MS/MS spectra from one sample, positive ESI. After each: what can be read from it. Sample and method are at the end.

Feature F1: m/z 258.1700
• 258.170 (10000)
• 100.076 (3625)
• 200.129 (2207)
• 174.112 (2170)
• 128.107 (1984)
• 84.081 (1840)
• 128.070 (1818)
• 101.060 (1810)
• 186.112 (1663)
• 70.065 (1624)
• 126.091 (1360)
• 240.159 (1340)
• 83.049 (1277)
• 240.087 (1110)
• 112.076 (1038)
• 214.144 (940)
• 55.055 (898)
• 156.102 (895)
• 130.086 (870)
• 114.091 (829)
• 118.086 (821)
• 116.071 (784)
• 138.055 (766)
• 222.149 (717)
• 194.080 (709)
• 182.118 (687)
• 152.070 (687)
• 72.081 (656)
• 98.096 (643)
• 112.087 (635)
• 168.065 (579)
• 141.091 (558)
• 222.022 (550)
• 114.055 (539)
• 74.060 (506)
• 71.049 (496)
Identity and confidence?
Ion formula C13H24NO4+; adduct and structure open. (p = 0.93). Elutes at 32 s.

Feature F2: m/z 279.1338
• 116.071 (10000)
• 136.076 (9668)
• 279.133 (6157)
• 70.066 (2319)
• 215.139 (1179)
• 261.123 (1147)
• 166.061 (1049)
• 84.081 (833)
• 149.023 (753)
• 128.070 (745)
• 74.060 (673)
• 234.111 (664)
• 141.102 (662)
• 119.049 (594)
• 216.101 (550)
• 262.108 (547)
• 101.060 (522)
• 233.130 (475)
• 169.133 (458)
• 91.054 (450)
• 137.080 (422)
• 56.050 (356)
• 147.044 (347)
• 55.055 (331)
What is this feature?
[M+H]+ of C14H18N2O4. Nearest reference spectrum tyrosyl-proline, C1CCN(C(=O)C(N)Cc2ccc(O)cc2)C1C(=O)O; the fit is partial, so an isomer is as likely. Elutes at 34 s.

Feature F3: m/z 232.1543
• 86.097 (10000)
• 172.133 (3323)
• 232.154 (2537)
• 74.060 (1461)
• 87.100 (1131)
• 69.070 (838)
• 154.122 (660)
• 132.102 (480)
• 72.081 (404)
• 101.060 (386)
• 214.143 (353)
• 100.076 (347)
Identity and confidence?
Ion formula C11H22NO4+; adduct and structure open. Likely class: Carboxylic acids and derivatives. (p = 1.00). Elutes at 39 s.

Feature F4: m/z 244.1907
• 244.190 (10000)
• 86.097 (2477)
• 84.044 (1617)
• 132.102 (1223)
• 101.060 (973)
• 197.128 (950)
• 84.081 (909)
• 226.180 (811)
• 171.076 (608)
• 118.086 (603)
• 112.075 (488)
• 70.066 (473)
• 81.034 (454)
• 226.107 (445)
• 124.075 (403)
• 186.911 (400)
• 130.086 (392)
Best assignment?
Ion formula C13H26NO3+; adduct and structure open. (p = 0.98). Elutes at 40 s.

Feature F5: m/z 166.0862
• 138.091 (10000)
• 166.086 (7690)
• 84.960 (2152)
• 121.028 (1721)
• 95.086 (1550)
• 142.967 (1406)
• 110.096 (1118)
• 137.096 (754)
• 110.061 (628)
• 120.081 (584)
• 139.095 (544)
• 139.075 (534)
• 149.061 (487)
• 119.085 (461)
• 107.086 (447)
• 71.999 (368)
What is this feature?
Peaks explained: 138.091 C8H12NO+, 121.028 C7H5O2+, 110.096 C7H12N+, 95.086 C7H11+. Ion formula C9H12NO2+; adduct and structure open. (p = 0.99). Elutes at 92 s.

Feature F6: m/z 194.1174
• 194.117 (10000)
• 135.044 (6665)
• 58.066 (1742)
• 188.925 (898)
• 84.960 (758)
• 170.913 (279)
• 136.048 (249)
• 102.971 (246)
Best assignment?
Ion formula C11H16NO2+; adduct and structure open. (p = 1.00). Elutes at 94 s.
Candidates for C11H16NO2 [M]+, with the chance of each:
(4-carboxyphenyl)methyl-trimethylazanium, C[N+](C)(C)Cc1ccc(C(=O)O)cc1 32%
(3-carboxyphenyl)methyl-trimethylazanium, C[N+](C)(C)Cc1cccc(C(=O)O)c1 5%
none of these 63%

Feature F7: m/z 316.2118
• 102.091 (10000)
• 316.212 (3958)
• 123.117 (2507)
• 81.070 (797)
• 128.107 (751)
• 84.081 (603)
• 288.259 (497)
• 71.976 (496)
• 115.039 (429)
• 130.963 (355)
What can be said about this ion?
Likely formula C16H29NO5 ([M+H]+, ion C16H30NO5+). (p = 0.90). Elutes at 116 s.
Candidates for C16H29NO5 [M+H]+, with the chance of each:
COC(=O)CCC(=O)OCCN1C(C)(C)CC(O)CC1(C)C 11%
CC1(C)CC(OC(=O)CCCC(=O)O)CC(C)(C)N1CCO (in silico) 3%
COC(=O)CCC(=O)OC1CC(C)(C)N(CCO)C(C)(C)C1 (in silico) 3%
none of these 83%

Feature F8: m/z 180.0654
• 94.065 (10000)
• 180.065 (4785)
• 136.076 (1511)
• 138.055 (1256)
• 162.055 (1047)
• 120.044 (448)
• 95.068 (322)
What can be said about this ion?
Neutral losses: CO2 (carbon dioxide) to 136.076. [M+H]+, C9H9NO3, CC(=O)Nc1ccc(C(=O)O)cc1, 4-Acetamidobenzoic acid [level 2]. Elutes at 116 s.

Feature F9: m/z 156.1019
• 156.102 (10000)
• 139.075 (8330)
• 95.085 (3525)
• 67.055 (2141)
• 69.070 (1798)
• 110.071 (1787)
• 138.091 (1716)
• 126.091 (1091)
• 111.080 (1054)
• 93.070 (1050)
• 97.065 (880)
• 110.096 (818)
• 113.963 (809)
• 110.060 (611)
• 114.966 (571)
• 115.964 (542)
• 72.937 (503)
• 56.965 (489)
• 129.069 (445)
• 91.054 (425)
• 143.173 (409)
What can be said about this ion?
Ion formula C8H14NO2+; adduct and structure open. (p = 0.99). Elutes at 120 s.

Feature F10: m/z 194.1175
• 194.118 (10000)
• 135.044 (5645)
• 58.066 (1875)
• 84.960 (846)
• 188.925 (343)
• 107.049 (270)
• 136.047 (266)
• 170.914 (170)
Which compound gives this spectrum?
Ion formula C11H16NO2+; adduct and structure open. (p = 1.00). Elutes at 125 s.
Candidates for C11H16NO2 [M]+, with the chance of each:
(4-carboxyphenyl)methyl-trimethylazanium, C[N+](C)(C)Cc1ccc(C(=O)O)cc1 32%
(3-carboxyphenyl)methyl-trimethylazanium, C[N+](C)(C)Cc1cccc(C(=O)O)c1 5%
none of these 63%

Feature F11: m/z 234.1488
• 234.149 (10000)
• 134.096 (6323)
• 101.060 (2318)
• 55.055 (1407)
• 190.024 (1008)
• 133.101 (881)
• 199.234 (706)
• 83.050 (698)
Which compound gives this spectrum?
Ion formula C14H20NO2+; adduct and structure open. (p = 1.00). Elutes at 125 s.
Candidates, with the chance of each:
O=C(O)CCCC[n+]1ccc2c(c1)CCCC2 as [M]+ (in silico) 8%
4-(3,4-dihydro-1H-isoquinolin-2-yl)pentanoic acid, CC(CCC(=O)O)N1CCc2ccccc2C1 as [M+H]+ 3%
O=C(O)CCCC[n+]1cccc2c1CCCC2 as [M]+ (in silico) 3%
none of these 86%

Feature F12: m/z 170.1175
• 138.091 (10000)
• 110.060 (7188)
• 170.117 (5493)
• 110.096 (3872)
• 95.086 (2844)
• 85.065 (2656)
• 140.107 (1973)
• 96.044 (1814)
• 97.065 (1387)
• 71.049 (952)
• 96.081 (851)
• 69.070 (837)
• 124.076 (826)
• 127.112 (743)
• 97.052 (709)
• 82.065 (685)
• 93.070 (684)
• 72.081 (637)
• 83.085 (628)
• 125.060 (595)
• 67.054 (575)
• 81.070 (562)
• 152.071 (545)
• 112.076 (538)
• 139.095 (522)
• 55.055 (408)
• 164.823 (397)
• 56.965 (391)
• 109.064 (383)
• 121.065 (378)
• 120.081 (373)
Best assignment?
Fragment formulas: 140.107 C8H14NO+, 138.091 C8H12NO+, 110.096 C7H12N+, 110.060 C6H8NO+, 95.086 C7H11+, 85.065 C5H9O+. Ion formula C9H16NO2+; adduct and structure open. (p = 1.00). Elutes at 125 s.

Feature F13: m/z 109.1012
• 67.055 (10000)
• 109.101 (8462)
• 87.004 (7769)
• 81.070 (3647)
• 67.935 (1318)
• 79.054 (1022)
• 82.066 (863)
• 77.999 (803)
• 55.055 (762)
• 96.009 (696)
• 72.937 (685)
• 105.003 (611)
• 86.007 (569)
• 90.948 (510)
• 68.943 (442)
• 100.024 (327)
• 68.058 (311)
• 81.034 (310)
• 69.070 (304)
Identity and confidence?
Assigned ions: 81.070 C6H9+, 79.054 C6H7+, 67.055 C5H7+. Ion formula C8H13+; adduct and structure open. (p = 1.00). Elutes at 126 s.

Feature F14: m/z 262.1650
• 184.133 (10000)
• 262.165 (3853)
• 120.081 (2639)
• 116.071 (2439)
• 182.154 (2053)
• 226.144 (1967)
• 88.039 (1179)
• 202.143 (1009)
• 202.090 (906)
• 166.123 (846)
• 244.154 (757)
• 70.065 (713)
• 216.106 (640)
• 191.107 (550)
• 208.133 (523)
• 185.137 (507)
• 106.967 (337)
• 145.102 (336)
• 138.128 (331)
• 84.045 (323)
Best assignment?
Likely formula C12H23NO5 ([M+H]+, ion C12H24NO5+). (p = 0.99). Elutes at 126 s.

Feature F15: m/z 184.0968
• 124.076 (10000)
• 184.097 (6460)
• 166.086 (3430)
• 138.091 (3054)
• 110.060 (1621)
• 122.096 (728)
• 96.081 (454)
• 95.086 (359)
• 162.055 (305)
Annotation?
Ion formula C9H14NO3+; adduct and structure open. (p = 1.00). Elutes at 141 s.

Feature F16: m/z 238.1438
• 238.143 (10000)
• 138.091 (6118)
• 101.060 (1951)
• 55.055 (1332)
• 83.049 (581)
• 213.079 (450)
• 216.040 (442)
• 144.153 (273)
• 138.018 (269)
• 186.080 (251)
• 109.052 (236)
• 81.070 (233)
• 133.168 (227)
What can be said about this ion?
Ion formula C13H20NO3+; adduct and structure open. (p = 0.99). Elutes at 144 s.
Candidates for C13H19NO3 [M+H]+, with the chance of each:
5-hydroxy-N-[2-(4-hydroxyphenyl)ethyl]pentanamide, O=C(CCCCO)NCCc1ccc(O)cc1 12%
7-Angelylretronecine, CC=C(C)C(=O)OC1CCN2CC=C(CO)C12 7%
none of these 81%

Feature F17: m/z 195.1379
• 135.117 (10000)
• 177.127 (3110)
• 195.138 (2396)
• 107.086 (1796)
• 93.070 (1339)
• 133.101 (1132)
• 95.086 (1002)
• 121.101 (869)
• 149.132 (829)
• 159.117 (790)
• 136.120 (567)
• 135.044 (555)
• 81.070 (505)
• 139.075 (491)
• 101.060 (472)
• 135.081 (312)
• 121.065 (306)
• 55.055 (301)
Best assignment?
Ion formula C12H19O2+; adduct and structure open. (p = 1.00). Elutes at 146 s.

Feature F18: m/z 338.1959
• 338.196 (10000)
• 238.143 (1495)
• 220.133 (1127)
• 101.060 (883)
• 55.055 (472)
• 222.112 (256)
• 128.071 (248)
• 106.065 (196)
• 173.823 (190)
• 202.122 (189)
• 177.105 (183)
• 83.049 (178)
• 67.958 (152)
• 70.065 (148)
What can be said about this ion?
Ion formula C18H28NO5+; adduct and structure open. (p = 0.99). Elutes at 147 s.
Candidates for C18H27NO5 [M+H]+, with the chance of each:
Neosarranicine, CC=C(C)C(=O)OC1CCN2CCC(COC(=O)C(=CC)CO)C12 11%
3,6-tigloyloxy-7-hydroxytropane, CC=C(C)C(=O)OC1CC2C(O)C(OC(=O)C(C)=CC)C(C1)N2C 6%
none of these 83%

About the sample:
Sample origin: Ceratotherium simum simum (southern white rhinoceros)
Acquired on: Q Exactive
Method: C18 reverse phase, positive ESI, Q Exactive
Latitude and longitude as deposited: 32.88 N, 117.23 W
Extract: methanol-water (1:1)
Material: feces
Setting: zoo
Sex: female
Health: healthy
Title: SD Zoo - Rhino fecal samples 2019
Repository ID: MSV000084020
